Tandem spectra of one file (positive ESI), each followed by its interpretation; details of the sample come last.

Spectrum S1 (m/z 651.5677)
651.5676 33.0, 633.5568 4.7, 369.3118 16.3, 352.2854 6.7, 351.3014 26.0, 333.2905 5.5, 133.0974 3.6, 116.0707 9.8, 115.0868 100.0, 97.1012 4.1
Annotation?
C39H75N2O5+; most likely C39H74N2O5 as [M+H]+. No structure assigned. Likely class: Carboxylic acids and derivatives. Retention 13.5 min.
Peak formulas, by exact mass: m/z 651.5676 precursor | m/z 633.5568 C39H73N2O4+ | m/z 369.3118 C21H41N2O3+ | m/z 352.2854 C21H38NO3+ | m/z 351.3014 C21H39N2O2+ | m/z 333.2905 C21H37N2O+ | m/z 116.0707 C5H10NO2+ | m/z 115.0868 C5H11N2O+ | m/z 97.1012 C7H13+
Possible structures for C39H74N2O5 [M+H]+ (probability): CCCCCCCCC=CCCCCCCCC(=O)OC(CCCCCCCCCCCCC)CC(=O)NC(CCCN)C(=O)O (in silico), p=0.09 | CCCCCCCCC=CCCCCCCCC(=O)OC(CCCCCCCC)CCCCCCC(=O)NC(CCCN)C(=O)O, p=0.07 | not listed, p=0.84

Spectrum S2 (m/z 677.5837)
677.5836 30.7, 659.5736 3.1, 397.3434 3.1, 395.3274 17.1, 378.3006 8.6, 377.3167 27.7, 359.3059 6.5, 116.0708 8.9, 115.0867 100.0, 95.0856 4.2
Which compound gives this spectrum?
C41H77N2O5+; most likely C41H76N2O5 as [M+H]+. No structure assigned. Likely class: Carboxylic acids and derivatives. Retention 13.2 min.
Peak formulas, by exact mass: m/z 677.5836 precursor | m/z 395.3274 C23H43N2O3+ | m/z 378.3006 C23H40NO3+ | m/z 377.3167 C23H41N2O2+ | m/z 359.3059 C23H39N2O+ | m/z 116.0708 C5H10NO2+ | m/z 115.0867 C5H11N2O+ | m/z 95.0856 C7H11+
Possible structures for C41H76N2O5 [M+H]+ (probability): CCCCCCCCC=CCCCCCCCC(=O)OC(C=CCCCCCCCC)CCCCCCC(=O)NC(CCCN)C(=O)O, p=0.06 | CCCCCCCCC=CCCCCCCCC(=O)OC(CCCCCC=CCCCCCCCC)CC(=O)NC(CCCN)C(=O)O (in silico), p=0.05 | not listed, p=0.89

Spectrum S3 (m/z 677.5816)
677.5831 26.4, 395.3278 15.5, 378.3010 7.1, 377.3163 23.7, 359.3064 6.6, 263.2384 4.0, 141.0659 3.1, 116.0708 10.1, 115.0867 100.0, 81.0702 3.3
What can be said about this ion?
C41H77N2O5+; most likely C41H76N2O5 as [M+H]+. No structure assigned. Likely class: Carboxylic acids and derivatives. Retention 13.1 min.
Peak formulas, by exact mass: m/z 677.5831 precursor | m/z 395.3278 C23H43N2O3+ | m/z 378.3010 C23H40NO3+ | m/z 377.3163 C23H41N2O2+ | m/z 359.3064 C23H39N2O+ | m/z 116.0708 C5H10NO2+ | m/z 115.0867 C5H11N2O+
Possible structures for C41H76N2O5 [M+H]+ (probability): CCCCCCCCC=CCCCCCCCC(=O)OC(C=CCCCCCCCC)CCCCCCC(=O)NC(CCCN)C(=O)O, p=0.06 | CCCCCCCCC=CCCCCCCCC(=O)OC(CCCCCC=CCCCCCCCC)CC(=O)NC(CCCN)C(=O)O (in silico), p=0.05 | not listed, p=0.89

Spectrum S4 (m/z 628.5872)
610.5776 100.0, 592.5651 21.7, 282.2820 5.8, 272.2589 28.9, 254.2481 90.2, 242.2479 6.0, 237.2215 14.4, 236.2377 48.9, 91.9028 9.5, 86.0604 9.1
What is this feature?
C38H78NO5+; most likely C38H77NO5 as [M+H]+. No structure assigned. Retention 12.9 min.
Peak formulas, by exact mass: m/z 610.5776 C38H76NO4+ | m/z 592.5651 C38H74NO3+ | m/z 272.2589 C16H34NO2+ | m/z 254.2481 C16H32NO+ | m/z 242.2479 C15H32NO+ | m/z 237.2215 C16H29O+ | m/z 236.2377 C16H30N+ | m/z 86.0604 C4H8NO+

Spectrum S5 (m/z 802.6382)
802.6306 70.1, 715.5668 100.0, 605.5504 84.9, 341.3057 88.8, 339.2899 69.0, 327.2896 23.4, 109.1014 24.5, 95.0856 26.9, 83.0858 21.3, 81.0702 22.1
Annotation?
Level 3: MGDG 18:0_18:1 | C45H84O10 | [M+NH4]+. Retention 13.1 min.
Peak formulas, by exact mass: m/z 605.5504 C39H73O4+ | m/z 341.3057 C21H41O3+ | m/z 339.2899 C21H39O3+ | m/z 327.2896 C20H39O3+ | m/z 109.1014 C8H13+ | m/z 95.0856 C7H11+ | m/z 83.0858 C6H11+ | m/z 81.0702 C6H9+

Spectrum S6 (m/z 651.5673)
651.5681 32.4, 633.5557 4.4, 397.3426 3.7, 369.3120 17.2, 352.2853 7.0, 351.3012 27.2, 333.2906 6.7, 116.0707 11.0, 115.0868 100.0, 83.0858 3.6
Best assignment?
C39H75N2O5+; most likely C39H74N2O5 as [M+H]+. No structure assigned. Likely class: Carboxylic acids and derivatives. Retention 13.3 min.
Peak formulas, by exact mass: m/z 651.5681 precursor | m/z 633.5557 C39H73N2O4+ | m/z 369.3120 C21H41N2O3+ | m/z 352.2853 C21H38NO3+ | m/z 351.3012 C21H39N2O2+ | m/z 333.2906 C21H37N2O+ | m/z 116.0707 C5H10NO2+ | m/z 115.0868 C5H11N2O+
Possible structures for C39H74N2O5 [M+H]+ (probability): CCCCCCCCC=CCCCCCCCC(=O)OC(CCCCCCCCCCCCC)CC(=O)NC(CCCN)C(=O)O (in silico), p=0.09 | CCCCCCCCC=CCCCCCCCC(=O)OC(CCCCCCCC)CCCCCCC(=O)NC(CCCN)C(=O)O, p=0.07 | not listed, p=0.84

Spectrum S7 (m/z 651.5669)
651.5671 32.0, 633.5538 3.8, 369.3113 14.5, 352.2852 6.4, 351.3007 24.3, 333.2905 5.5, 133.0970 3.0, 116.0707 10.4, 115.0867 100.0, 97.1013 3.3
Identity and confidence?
C39H75N2O5+; most likely C39H74N2O5 as [M+H]+. No structure assigned. Retention 13.0 min.
Peak formulas, by exact mass: m/z 651.5671 precursor | m/z 369.3113 C21H41N2O3+ | m/z 352.2852 C21H38NO3+ | m/z 351.3007 C21H39N2O2+ | m/z 333.2905 C21H37N2O+ | m/z 116.0707 C5H10NO2+ | m/z 115.0867 C5H11N2O+
Possible structures for C39H74N2O5 [M+H]+ (probability): CCCCCCCCC=CCCCCCCCC(=O)OC(CCCCCCCCCCCCC)CC(=O)NC(CCCN)C(=O)O (in silico), p=0.09 | CCCCCCCCC=CCCCCCCCC(=O)OC(CCCCCCCC)CCCCCCC(=O)NC(CCCN)C(=O)O, p=0.07 | not listed, p=0.84

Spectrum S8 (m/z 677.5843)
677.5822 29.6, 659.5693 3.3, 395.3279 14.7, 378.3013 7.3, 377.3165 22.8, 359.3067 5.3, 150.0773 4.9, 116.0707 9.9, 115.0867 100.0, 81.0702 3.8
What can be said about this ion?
C41H77N2O5+; most likely C41H76N2O5 as [M+H]+. No structure assigned. Likely class: Carboxylic acids and derivatives. Retention 13.0 min.
Peak formulas, by exact mass: m/z 677.5822 precursor | m/z 395.3279 C23H43N2O3+ | m/z 378.3013 C23H40NO3+ | m/z 377.3165 C23H41N2O2+ | m/z 359.3067 C23H39N2O+ | m/z 116.0707 C5H10NO2+ | m/z 115.0867 C5H11N2O+
Possible structures for C41H76N2O5 [M+H]+ (probability): CCCCCCCCC=CCCCCCCCC(=O)OC(C=CCCCCCCCC)CCCCCCC(=O)NC(CCCN)C(=O)O, p=0.06 | CCCCCCCCC=CCCCCCCCC(=O)OC(CCCCCC=CCCCCCCCC)CC(=O)NC(CCCN)C(=O)O (in silico), p=0.05 | not listed, p=0.89

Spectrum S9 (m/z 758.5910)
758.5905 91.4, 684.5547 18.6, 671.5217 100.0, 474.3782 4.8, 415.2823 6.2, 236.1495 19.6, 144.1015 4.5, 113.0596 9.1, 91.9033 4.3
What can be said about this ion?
[M+H]+ of DGTS 36:5, C46H79NO7 (rule-based lipid annotation). Only the total of carbons and double bonds is known. Retention 13.1 min.
Peak formulas, by exact mass: m/z 758.5905 precursor | m/z 684.5547 C43H74NO5+ | m/z 671.5217 C42H71O6+ | m/z 474.3782 C26H52NO6+ | m/z 236.1495 C10H22NO5+ | m/z 144.1015 C7H14NO2+ | m/z 113.0596 C6H9O2+

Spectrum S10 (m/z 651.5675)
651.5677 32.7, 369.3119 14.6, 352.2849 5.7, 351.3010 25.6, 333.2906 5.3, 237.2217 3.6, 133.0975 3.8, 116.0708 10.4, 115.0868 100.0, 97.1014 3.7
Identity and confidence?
C39H75N2O5+; most likely C39H74N2O5 as [M+H]+. No structure assigned. Likely class: Carboxylic acids and derivatives. Retention 13.6 min.
Peak formulas, by exact mass: m/z 651.5677 precursor | m/z 369.3119 C21H41N2O3+ | m/z 352.2849 C21H38NO3+ | m/z 351.3010 C21H39N2O2+ | m/z 333.2906 C21H37N2O+ | m/z 116.0708 C5H10NO2+ | m/z 115.0868 C5H11N2O+
Possible structures for C39H74N2O5 [M+H]+ (probability): CCCCCCCCC=CCCCCCCCC(=O)OC(CCCCCCCCCCCCC)CC(=O)NC(CCCN)C(=O)O (in silico), p=0.09 | CCCCCCCCC=CCCCCCCCC(=O)OC(CCCCCCCC)CCCCCCC(=O)NC(CCCN)C(=O)O, p=0.07 | not listed, p=0.84

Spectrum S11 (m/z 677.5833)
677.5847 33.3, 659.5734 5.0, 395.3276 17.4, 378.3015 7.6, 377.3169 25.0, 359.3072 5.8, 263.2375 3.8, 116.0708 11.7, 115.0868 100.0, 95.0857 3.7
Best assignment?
C41H77N2O5+; most likely C41H76N2O5 as [M+H]+. No structure assigned. Likely class: Carboxylic acids and derivatives. Retention 13.4 min.
Peak formulas, by exact mass: m/z 677.5847 precursor | m/z 659.5734 C41H75N2O4+ | m/z 395.3276 C23H43N2O3+ | m/z 378.3015 C23H40NO3+ | m/z 377.3169 C23H41N2O2+ | m/z 359.3072 C23H39N2O+ | m/z 116.0708 C5H10NO2+ | m/z 115.0868 C5H11N2O+
Possible structures for C41H76N2O5 [M+H]+ (probability): CCCCCCCCC=CCCCCCCCC(=O)OC(C=CCCCCCCCC)CCCCCCC(=O)NC(CCCN)C(=O)O, p=0.06 | CCCCCCCCC=CCCCCCCCC(=O)OC(CCCCCC=CCCCCCCCC)CC(=O)NC(CCCN)C(=O)O (in silico), p=0.05 | not listed, p=0.89

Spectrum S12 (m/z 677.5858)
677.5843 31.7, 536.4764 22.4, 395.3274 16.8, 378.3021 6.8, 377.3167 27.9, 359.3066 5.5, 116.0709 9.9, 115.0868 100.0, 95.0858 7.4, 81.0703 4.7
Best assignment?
C41H77N2O5+; most likely C41H76N2O5 as [M+H]+. No structure assigned. Retention 13.7 min.
Peak formulas, by exact mass: m/z 677.5843 precursor | m/z 395.3274 C23H43N2O3+ | m/z 378.3021 C23H40NO3+ | m/z 377.3167 C23H41N2O2+ | m/z 359.3066 C23H39N2O+ | m/z 116.0709 C5H10NO2+ | m/z 115.0868 C5H11N2O+ | m/z 95.0858 C7H11+ | m/z 81.0703 C6H9+
Possible structures for C41H76N2O5 [M+H]+ (probability): CCCCCCCCC=CCCCCCCCC(=O)OC(C=CCCCCCCCC)CCCCCCC(=O)NC(CCCN)C(=O)O, p=0.06 | CCCCCCCCC=CCCCCCCCC(=O)OC(CCCCCC=CCCCCCCCC)CC(=O)NC(CCCN)C(=O)O (in silico), p=0.05 | not listed, p=0.89

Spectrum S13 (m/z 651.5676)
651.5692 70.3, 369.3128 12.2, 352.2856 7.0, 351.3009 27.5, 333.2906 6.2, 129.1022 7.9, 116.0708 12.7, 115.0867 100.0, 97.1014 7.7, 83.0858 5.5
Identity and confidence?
C39H75N2O5+; most likely C39H74N2O5 as [M+H]+. No structure assigned. Likely class: Carboxylic acids and derivatives. Retention 12.8 min.
Peak formulas, by exact mass: m/z 651.5692 precursor | m/z 369.3128 C21H41N2O3+ | m/z 352.2856 C21H38NO3+ | m/z 351.3009 C21H39N2O2+ | m/z 333.2906 C21H37N2O+ | m/z 129.1022 C6H13N2O+ | m/z 116.0708 C5H10NO2+ | m/z 115.0867 C5H11N2O+ | m/z 97.1014 C7H13+ | m/z 83.0858 C6H11+
Possible structures for C39H74N2O5 [M+H]+ (probability): CCCCCCCCC=CCCCCCCCC(=O)OC(CCCCCCCCCCCCC)CC(=O)NC(CCCN)C(=O)O (in silico), p=0.09 | CCCCCCCCC=CCCCCCCCC(=O)OC(CCCCCCCC)CCCCCCC(=O)NC(CCCN)C(=O)O, p=0.07 | not listed, p=0.84

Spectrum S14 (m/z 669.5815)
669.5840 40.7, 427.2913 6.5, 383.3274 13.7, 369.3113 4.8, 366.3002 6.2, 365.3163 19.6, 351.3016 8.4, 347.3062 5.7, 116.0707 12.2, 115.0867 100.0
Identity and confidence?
C39H77N2O6+; most likely C39H76N2O6 as [M+H]+. No structure assigned. Likely class: Carboxylic acids and derivatives. Retention 13.1 min.
Peak formulas, by exact mass: m/z 669.5840 precursor | m/z 383.3274 C22H43N2O3+ | m/z 369.3113 C21H41N2O3+ | m/z 366.3002 C22H40NO3+ | m/z 365.3163 C22H41N2O2+ | m/z 351.3016 C21H39N2O2+ | m/z 347.3062 C22H39N2O+ | m/z 116.0707 C5H10NO2+ | m/z 115.0867 C5H11N2O+
Possible structures for C39H76N2O6 [M+H]+ (probability): CCCCCCCCCCCCCCCC(CC(=O)NC(CCCN)C(=O)O)OC(=O)CC(O)CCCCCCCCCCCCC (in silico), p=0.06 | CC(C)CCCCCCCCCCCC(O)CC(=O)OC(CCCCCCCCCCCC(C)C)CC(=O)NC(CCCN)C(=O)O (in silico), p=0.04 | not listed, p=0.90

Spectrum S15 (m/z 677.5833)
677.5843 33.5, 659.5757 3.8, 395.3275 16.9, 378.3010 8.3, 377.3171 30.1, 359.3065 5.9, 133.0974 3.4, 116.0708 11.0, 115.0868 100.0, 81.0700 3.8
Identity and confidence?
C41H77N2O5+; most likely C41H76N2O5 as [M+H]+. No structure assigned. Likely class: Carboxylic acids and derivatives. Retention 13.5 min.
Peak formulas, by exact mass: m/z 677.5843 precursor | m/z 395.3275 C23H43N2O3+ | m/z 378.3010 C23H40NO3+ | m/z 377.3171 C23H41N2O2+ | m/z 359.3065 C23H39N2O+ | m/z 116.0708 C5H10NO2+ | m/z 115.0868 C5H11N2O+
Possible structures for C41H76N2O5 [M+H]+ (probability): CCCCCCCCC=CCCCCCCCC(=O)OC(C=CCCCCCCCC)CCCCCCC(=O)NC(CCCN)C(=O)O, p=0.06 | CCCCCCCCC=CCCCCCCCC(=O)OC(CCCCCC=CCCCCCCCC)CC(=O)NC(CCCN)C(=O)O (in silico), p=0.05 | not listed, p=0.89

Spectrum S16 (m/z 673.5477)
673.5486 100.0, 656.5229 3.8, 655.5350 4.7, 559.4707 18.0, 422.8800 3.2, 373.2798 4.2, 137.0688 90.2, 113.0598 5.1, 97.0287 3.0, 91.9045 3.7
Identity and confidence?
C39H74N2NaO5+; most likely C39H74N2O5 as [M+Na]+. No structure assigned. Likely class: Carboxylic acids and derivatives. Retention 13.3 min.
Peak formulas, by exact mass: m/z 673.5486 precursor | m/z 656.5229 C39H71NNaO5+ | m/z 137.0688 C5H10N2NaO+ | m/z 113.0598 C6H9O2+
Possible structures for C39H74N2O5 [M+Na]+ (probability): CCCCCCCCC=CCCCCCCCC(=O)OC(CCCCCCCC)CCCCCCC(=O)NC(CCCN)C(=O)O, p=0.18 | CCCCCCCCC=CCCCCCCCC(=O)OC(CCCCCCC)CCCCCCCC(=O)NC(CCCN)C(=O)O (in silico), p=0.03 | not listed, p=0.79

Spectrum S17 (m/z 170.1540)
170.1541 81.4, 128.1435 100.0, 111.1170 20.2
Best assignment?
C10H20NO+; most likely C10H19NO as [M+H]+. No structure assigned. Retention 13.7 min.
Peak formulas, by exact mass: m/z 170.1541 precursor | m/z 128.1435 C8H18N+ | m/z 111.1170 C8H15+
Possible structures for C10H19NO [M+H]+ (probability): N-oct-7-enylacetamide, C=CCCCCCCNC(C)=O, p=0.30 | not listed, p=0.70

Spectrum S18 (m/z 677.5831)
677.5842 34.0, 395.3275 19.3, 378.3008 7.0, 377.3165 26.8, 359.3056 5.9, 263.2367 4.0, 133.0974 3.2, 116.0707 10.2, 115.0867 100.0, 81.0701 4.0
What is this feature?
C41H77N2O5+; most likely C41H76N2O5 as [M+H]+. No structure assigned. Likely class: Carboxylic acids and derivatives. Retention 13.6 min.
Peak formulas, by exact mass: m/z 677.5842 precursor | m/z 395.3275 C23H43N2O3+ | m/z 378.3008 C23H40NO3+ | m/z 377.3165 C23H41N2O2+ | m/z 359.3056 C23H39N2O+ | m/z 116.0707 C5H10NO2+ | m/z 115.0867 C5H11N2O+
Possible structures for C41H76N2O5 [M+H]+ (probability): CCCCCCCCC=CCCCCCCCC(=O)OC(C=CCCCCCCCC)CCCCCCC(=O)NC(CCCN)C(=O)O, p=0.06 | CCCCCCCCC=CCCCCCCCC(=O)OC(CCCCCC=CCCCCCCCC)CC(=O)NC(CCCN)C(=O)O (in silico), p=0.05 | not listed, p=0.89

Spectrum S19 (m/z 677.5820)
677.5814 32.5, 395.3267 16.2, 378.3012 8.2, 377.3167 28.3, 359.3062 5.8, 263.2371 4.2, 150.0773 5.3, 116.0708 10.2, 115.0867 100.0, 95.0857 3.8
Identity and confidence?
C41H77N2O5+; most likely C41H76N2O5 as [M+H]+. No structure assigned. Likely class: Carboxylic acids and derivatives. Retention 13.0 min.
Peak formulas, by exact mass: m/z 677.5814 precursor | m/z 395.3267 C23H43N2O3+ | m/z 378.3012 C23H40NO3+ | m/z 377.3167 C23H41N2O2+ | m/z 359.3062 C23H39N2O+ | m/z 263.2371 C18H31O+ | m/z 150.0773 C5H12NO4+ | m/z 116.0708 C5H10NO2+ | m/z 115.0867 C5H11N2O+
Possible structures for C41H76N2O5 [M+H]+ (probability): CCCCCCCCC=CCCCCCCCC(=O)OC(C=CCCCCCCCC)CCCCCCC(=O)NC(CCCN)C(=O)O, p=0.06 | CCCCCCCCC=CCCCCCCCC(=O)OC(CCCCCC=CCCCCCCCC)CC(=O)NC(CCCN)C(=O)O (in silico), p=0.05 | not listed, p=0.89

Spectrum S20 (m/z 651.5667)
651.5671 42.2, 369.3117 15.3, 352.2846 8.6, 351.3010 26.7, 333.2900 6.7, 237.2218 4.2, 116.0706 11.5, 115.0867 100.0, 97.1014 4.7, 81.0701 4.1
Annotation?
C39H75N2O5+; most likely C39H74N2O5 as [M+H]+. No structure assigned. Likely class: Carboxylic acids and derivatives. Retention 12.9 min.
Peak formulas, by exact mass: m/z 651.5671 precursor | m/z 369.3117 C21H41N2O3+ | m/z 352.2846 C21H38NO3+ | m/z 351.3010 C21H39N2O2+ | m/z 333.2900 C21H37N2O+ | m/z 237.2218 C16H29O+ | m/z 116.0706 C5H10NO2+ | m/z 115.0867 C5H11N2O+ | m/z 97.1014 C7H13+ | m/z 81.0701 C6H9+
Possible structures for C39H74N2O5 [M+H]+ (probability): CCCCCCCCC=CCCCCCCCC(=O)OC(CCCCCCCCCCCCC)CC(=O)NC(CCCN)C(=O)O (in silico), p=0.09 | CCCCCCCCC=CCCCCCCCC(=O)OC(CCCCCCCC)CCCCCCC(=O)NC(CCCN)C(=O)O, p=0.07 | not listed, p=0.84

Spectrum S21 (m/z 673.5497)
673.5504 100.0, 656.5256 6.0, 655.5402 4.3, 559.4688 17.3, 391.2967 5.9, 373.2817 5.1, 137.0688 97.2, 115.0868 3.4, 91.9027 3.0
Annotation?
C39H74N2NaO5+; most likely C39H74N2O5 as [M+Na]+. No structure assigned. Retention 13.4 min.
Peak formulas, by exact mass: m/z 673.5504 precursor | m/z 656.5256 C39H71NNaO5+ | m/z 655.5402 C39H72N2NaO4+ | m/z 559.4688 C34H64NaO4+ | m/z 391.2967 C23H39N2O3+ | m/z 373.2817 C21H38N2NaO2+ | m/z 137.0688 C5H10N2NaO+
Possible structures for C39H74N2O5 [M+Na]+ (probability): CCCCCCCCC=CCCCCCCCC(=O)OC(CCCCCCCC)CCCCCCC(=O)NC(CCCN)C(=O)O, p=0.18 | CCCCCCCCC=CCCCCCCCC(=O)OC(CCCCCCC)CCCCCCCC(=O)NC(CCCN)C(=O)O (in silico), p=0.03 | not listed, p=0.79

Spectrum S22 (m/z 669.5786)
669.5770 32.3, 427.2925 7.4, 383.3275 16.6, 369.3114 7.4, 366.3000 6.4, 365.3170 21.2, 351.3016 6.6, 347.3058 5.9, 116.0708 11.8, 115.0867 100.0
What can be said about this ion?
C39H77N2O6+; most likely C39H76N2O6 as [M+H]+. No structure assigned. Likely class: Carboxylic acids and derivatives. Retention 13.2 min.
Peak formulas, by exact mass: m/z 669.5770 precursor | m/z 383.3275 C22H43N2O3+ | m/z 369.3114 C21H41N2O3+ | m/z 366.3000 C22H40NO3+ | m/z 365.3170 C22H41N2O2+ | m/z 351.3016 C21H39N2O2+ | m/z 347.3058 C22H39N2O+ | m/z 116.0708 C5H10NO2+ | m/z 115.0867 C5H11N2O+
Possible structures for C39H76N2O6 [M+H]+ (probability): CCCCCCCCCCCCCCCC(CC(=O)NC(CCCN)C(=O)O)OC(=O)CC(O)CCCCCCCCCCCCC (in silico), p=0.06 | CC(C)CCCCCCCCCCCC(O)CC(=O)OC(CCCCCCCCCCCC(C)C)CC(=O)NC(CCCN)C(=O)O (in silico), p=0.04 | not listed, p=0.90

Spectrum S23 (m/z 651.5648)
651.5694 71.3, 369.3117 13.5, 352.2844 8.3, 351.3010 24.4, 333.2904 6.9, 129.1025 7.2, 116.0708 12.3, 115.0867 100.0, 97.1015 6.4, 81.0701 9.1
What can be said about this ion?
C39H75N2O5+; most likely C39H74N2O5 as [M+H]+. No structure assigned. Likely class: Carboxylic acids and derivatives. Retention 12.8 min.
Peak formulas, by exact mass: m/z 651.5694 precursor | m/z 369.3117 C21H41N2O3+ | m/z 352.2844 C21H38NO3+ | m/z 351.3010 C21H39N2O2+ | m/z 333.2904 C21H37N2O+ | m/z 129.1025 C6H13N2O+ | m/z 116.0708 C5H10NO2+ | m/z 115.0867 C5H11N2O+ | m/z 97.1015 C7H13+ | m/z 81.0701 C6H9+
Possible structures for C39H74N2O5 [M+H]+ (probability): CCCCCCCCC=CCCCCCCCC(=O)OC(CCCCCCCCCCCCC)CC(=O)NC(CCCN)C(=O)O (in silico), p=0.09 | CCCCCCCCC=CCCCCCCCC(=O)OC(CCCCCCCC)CCCCCCC(=O)NC(CCCN)C(=O)O, p=0.07 | not listed, p=0.84

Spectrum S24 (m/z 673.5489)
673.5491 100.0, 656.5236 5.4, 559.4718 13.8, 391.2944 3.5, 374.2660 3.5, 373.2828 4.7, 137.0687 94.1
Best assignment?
C39H74N2NaO5+; most likely C39H74N2O5 as [M+Na]+. No structure assigned. Another ion of the same compound would help confirm this. Retention 13.7 min.
Peak formulas, by exact mass: m/z 673.5491 precursor | m/z 656.5236 C39H71NNaO5+ | m/z 373.2828 C21H38N2NaO2+ | m/z 137.0687 C5H10N2NaO+

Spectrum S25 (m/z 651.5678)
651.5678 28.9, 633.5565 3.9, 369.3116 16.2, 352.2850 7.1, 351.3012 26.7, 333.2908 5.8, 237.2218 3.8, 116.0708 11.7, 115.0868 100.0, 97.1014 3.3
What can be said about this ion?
C39H75N2O5+; most likely C39H74N2O5 as [M+H]+. No structure assigned. Likely class: Carboxylic acids and derivatives. Retention 13.4 min.
Peak formulas, by exact mass: m/z 651.5678 precursor | m/z 369.3116 C21H41N2O3+ | m/z 352.2850 C21H38NO3+ | m/z 351.3012 C21H39N2O2+ | m/z 333.2908 C21H37N2O+ | m/z 116.0708 C5H10NO2+ | m/z 115.0868 C5H11N2O+
Possible structures for C39H74N2O5 [M+H]+ (probability): CCCCCCCCC=CCCCCCCCC(=O)OC(CCCCCCCCCCCCC)CC(=O)NC(CCCN)C(=O)O (in silico), p=0.09 | CCCCCCCCC=CCCCCCCCC(=O)OC(CCCCCCCC)CCCCCCC(=O)NC(CCCN)C(=O)O, p=0.07 | not listed, p=0.84

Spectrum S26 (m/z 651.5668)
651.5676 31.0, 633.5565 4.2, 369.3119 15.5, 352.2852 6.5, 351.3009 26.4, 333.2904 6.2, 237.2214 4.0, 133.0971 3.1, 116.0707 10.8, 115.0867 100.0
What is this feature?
C39H75N2O5+; most likely C39H74N2O5 as [M+H]+. No structure assigned. Likely class: Carboxylic acids and derivatives. Retention 13.2 min.
Peak formulas, by exact mass: m/z 651.5676 precursor | m/z 633.5565 C39H73N2O4+ | m/z 369.3119 C21H41N2O3+ | m/z 352.2852 C21H38NO3+ | m/z 351.3009 C21H39N2O2+ | m/z 333.2904 C21H37N2O+ | m/z 116.0707 C5H10NO2+ | m/z 115.0867 C5H11N2O+
Possible structures for C39H74N2O5 [M+H]+ (probability): CCCCCCCCC=CCCCCCCCC(=O)OC(CCCCCCCCCCCCC)CC(=O)NC(CCCN)C(=O)O (in silico), p=0.09 | CCCCCCCCC=CCCCCCCCC(=O)OC(CCCCCCCC)CCCCCCC(=O)NC(CCCN)C(=O)O, p=0.07 | not listed, p=0.84

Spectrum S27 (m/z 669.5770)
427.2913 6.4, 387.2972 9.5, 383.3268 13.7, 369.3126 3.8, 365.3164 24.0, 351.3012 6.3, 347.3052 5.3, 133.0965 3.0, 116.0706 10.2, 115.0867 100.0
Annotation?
C39H77N2O6+; most likely C39H76N2O6 as [M+H]+. No structure assigned. Likely class: Carboxylic acids and derivatives. Retention 12.8 min.
Peak formulas, by exact mass: m/z 383.3268 C22H43N2O3+ | m/z 365.3164 C22H41N2O2+ | m/z 351.3012 C21H39N2O2+ | m/z 347.3052 C22H39N2O+ | m/z 116.0706 C5H10NO2+ | m/z 115.0867 C5H11N2O+
Possible structures for C39H76N2O6 [M+H]+ (probability): CCCCCCCCCCCCCCCC(CC(=O)NC(CCCN)C(=O)O)OC(=O)CC(O)CCCCCCCCCCCCC (in silico), p=0.06 | CC(C)CCCCCCCCCCCC(O)CC(=O)OC(CCCCCCCCCCCC(C)C)CC(=O)NC(CCCN)C(=O)O (in silico), p=0.04 | not listed, p=0.90

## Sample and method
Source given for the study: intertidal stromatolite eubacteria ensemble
Instrument: Q Exactive
Preparation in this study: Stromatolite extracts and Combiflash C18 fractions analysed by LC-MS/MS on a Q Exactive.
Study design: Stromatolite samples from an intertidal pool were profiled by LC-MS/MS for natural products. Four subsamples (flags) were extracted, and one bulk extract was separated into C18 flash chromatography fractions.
Setting: intertidal pool
Flag: 3
Material: stromatolite
Title: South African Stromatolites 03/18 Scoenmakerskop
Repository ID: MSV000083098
